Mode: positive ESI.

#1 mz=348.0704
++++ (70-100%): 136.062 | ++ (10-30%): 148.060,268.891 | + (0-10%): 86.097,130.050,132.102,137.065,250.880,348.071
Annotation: Ion C10H15N5O7P+, likely [M+H]+ of C10H14N5O7P; structure open. Likely class: Purine nucleotides. It comes off at 0.3 min.
Candidates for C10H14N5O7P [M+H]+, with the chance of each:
2'-Adenylic acid, Nc1ncnc2c1ncn2C1OC(CO)C(O)C1OP(=O)(O)O (0.48)
3'-AMP, Nc1ncnc2c1ncn2C1OC(CO)C(OP(=O)(O)O)C1O (0.12)
Nc1ncnc2c1ncn2C1OC(CO)C2OP(O)(O)(O)OC21 (0.06)
adenosine 5'-monophosphate, Nc1ncnc2c1ncn2C1OC(COP(=O)(O)O)C(O)C1O (0.04)
Nc1ncnc2c1ncn2C1OC(CO)C(O)(P(=O)(O)O)C1O (0.04)
not listed (0.26)
Peak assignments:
86.097 C5H12N+
130.050 C5H8NO3+
148.060 C5H10NO4+
348.071 precursor

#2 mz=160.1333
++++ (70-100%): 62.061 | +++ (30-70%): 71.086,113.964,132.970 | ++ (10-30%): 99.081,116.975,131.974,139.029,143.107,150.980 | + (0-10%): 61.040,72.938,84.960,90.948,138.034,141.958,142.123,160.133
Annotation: Ion formula C8H18NO2+; adduct and structure open. It comes off at 2.4 min.
Peak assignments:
62.061 C2H8NO+
71.086 C5H11+
99.081 C6H11O+
142.123 C8H16NO+
143.107 C8H15O2+
160.133 precursor

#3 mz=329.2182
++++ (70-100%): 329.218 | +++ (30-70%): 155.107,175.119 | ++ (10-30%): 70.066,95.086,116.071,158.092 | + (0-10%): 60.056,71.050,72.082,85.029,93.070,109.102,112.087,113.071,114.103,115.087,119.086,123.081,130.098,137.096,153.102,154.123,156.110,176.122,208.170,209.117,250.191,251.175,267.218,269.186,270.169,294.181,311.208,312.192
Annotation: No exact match. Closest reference: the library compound, CCCC=CC(=O)NC(CCCNC(=N)N)C(=O)O ([M+H]+ 271.1765), shifted by +58.0419 (+C3H6O). Likely C15H28N4O4, observed as [M+H]+. Treat the relationship as a lead only. It comes off at 2.8 min.
Peak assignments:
70.066 C4H8N+
72.082 C4H10N+
112.087 C5H10N3+
113.071 C5H9N2O+
114.103 C5H12N3+
115.087 C5H11N2O+
116.071 C5H10NO2+
130.098 C5H12N3O+
137.096 C9H13O+
155.107 C9H15O2+
158.092 C6H12N3O2+
175.119 C6H15N4O2+
269.186 C14H25N2O3+
311.208 C15H27N4O3+
312.192 C15H26N3O4+
329.218 precursor

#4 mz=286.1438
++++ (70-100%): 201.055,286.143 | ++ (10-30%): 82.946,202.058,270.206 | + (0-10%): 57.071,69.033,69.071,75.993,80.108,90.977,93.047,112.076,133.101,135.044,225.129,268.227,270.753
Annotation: Ion formula C17H20NO3+; adduct and structure open. Likely class: Benzodioxoles. It comes off at 4.6 min.
Peak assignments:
57.071 C4H9+
69.033 C4H5O+
69.071 C5H9+
112.076 C6H10NO+
133.101 C10H13+
135.044 C8H7O2+
201.055 C12H9O3+
225.129 C16H17O+
286.143 precursor

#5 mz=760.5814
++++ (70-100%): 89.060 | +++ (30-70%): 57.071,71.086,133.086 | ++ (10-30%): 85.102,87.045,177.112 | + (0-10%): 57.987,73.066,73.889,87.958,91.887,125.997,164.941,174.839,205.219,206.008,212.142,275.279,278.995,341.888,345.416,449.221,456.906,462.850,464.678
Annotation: Ion C38H82NO13+, likely [M+NH4]+ of C38H78O13; structure open. Likely class: Organooxygen compounds. It comes off at 6.1 min.
Candidates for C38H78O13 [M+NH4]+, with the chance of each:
CCCCCCCCCCCCCCOCCOCCOCCOCCOCCOCCOCCOCCOCCOCCOCCOCCO (0.52)
not listed (0.48)
Peak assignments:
57.071 C4H9+
71.086 C5H11+
73.066 C4H9O+
85.102 C6H13+
87.045 C4H7O2+
89.060 C4H9O2+
133.086 C6H13O3+
177.112 C8H17O4+

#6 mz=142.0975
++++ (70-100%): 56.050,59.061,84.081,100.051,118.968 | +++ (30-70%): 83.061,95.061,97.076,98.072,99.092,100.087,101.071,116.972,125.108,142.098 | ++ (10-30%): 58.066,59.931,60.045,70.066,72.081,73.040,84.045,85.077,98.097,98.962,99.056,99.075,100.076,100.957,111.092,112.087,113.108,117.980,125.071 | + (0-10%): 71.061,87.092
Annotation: Ion formula C6H12N3O+; adduct and structure open. It comes off at 7.5 min.
Peak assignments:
56.050 C3H6N+
58.066 C3H8N+
59.061 C2H7N2+
60.045 C2H6NO+
70.066 C4H8N+
71.061 C3H7N2+
72.081 C4H10N+
73.040 C2H5N2O+
83.061 C4H7N2+
84.045 C4H6NO+
84.081 C5H10N+
85.077 C4H9N2+
87.092 C4H11N2+
95.061 C5H7N2+
97.076 C5H9N2+
98.072 C4H8N3+
99.056 C4H7N2O+
99.092 C5H11N2+
100.051 C3H6N3O+
100.076 C5H10NO+
100.087 C4H10N3+
101.071 C4H9N2O+
112.087 C5H10N3+
125.071 C6H9N2O+
142.098 precursor

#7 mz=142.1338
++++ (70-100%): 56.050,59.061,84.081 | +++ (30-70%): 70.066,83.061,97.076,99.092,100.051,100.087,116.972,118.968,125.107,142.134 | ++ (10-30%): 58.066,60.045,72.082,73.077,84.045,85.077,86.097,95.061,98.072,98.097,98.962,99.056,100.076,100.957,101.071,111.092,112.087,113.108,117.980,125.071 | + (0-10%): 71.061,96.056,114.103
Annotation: Ion formula C7H16N3+; adduct and structure open. It comes off at 7.6 min.
Peak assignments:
56.050 C3H6N+
58.066 C3H8N+
59.061 C2H7N2+
70.066 C4H8N+
71.061 C3H7N2+
72.082 C4H10N+
73.077 C3H9N2+
83.061 C4H7N2+
84.081 C5H10N+
85.077 C4H9N2+
86.097 C5H12N+
97.076 C5H9N2+
98.072 C4H8N3+
98.097 C6H12N+
99.092 C5H11N2+
100.087 C4H10N3+
111.092 C6H11N2+
112.087 C5H10N3+
113.108 C6H13N2+
114.103 C5H12N3+
125.107 C7H13N2+
142.134 precursor

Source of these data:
Organism listed for the study: Homo sapiens
Instrument: Q Exactive
Study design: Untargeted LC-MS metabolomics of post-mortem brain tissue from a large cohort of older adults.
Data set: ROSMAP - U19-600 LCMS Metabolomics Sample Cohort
